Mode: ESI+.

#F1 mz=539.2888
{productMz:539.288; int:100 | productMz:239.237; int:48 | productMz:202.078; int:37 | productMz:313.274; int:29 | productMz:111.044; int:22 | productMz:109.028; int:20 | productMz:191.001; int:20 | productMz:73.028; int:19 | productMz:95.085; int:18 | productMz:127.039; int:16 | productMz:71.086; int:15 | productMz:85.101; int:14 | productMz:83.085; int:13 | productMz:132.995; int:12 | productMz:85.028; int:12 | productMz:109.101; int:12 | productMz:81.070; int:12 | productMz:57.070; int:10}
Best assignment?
The ion is C25H47O10S+. Another ion of the same compound would help confirm this. Retention time: 11.0 min.
Assigned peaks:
57.070 C4H9+
71.086 C5H11+
73.028 C3H5O2+
81.070 C6H9+
83.085 C6H11+
85.028 C4H5O2+
85.101 C6H13+
95.085 C7H11+
109.028 C6H5O2+
109.101 C8H13+
111.044 C6H7O2+
127.039 C6H7O3+
132.995 C4H5O3S+
191.001 C6H7O5S+
239.237 C16H31O+
313.274 C19H37O3+
539.288 C25H47O10S+ (precursor)

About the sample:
Listed for the study as a whole: Synechococcus, environmental samples
Mass spectrometer: Orbitrap Exploris 480
Study design: An interlaboratory ring trial of LC-MS/MS on dissolved organic matter (DOM) from seawater mixed with a Synechococcus algal extract at defined proportions. The design compares sample mixes of marine DOM and algal extract, with blanks and QC mixes, to test reproducibility across laboratories.
Material: algal extract only
Method: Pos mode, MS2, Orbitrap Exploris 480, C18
Dataset: DOM Interlab Ring Trial LCMS - Lab 26
Accession: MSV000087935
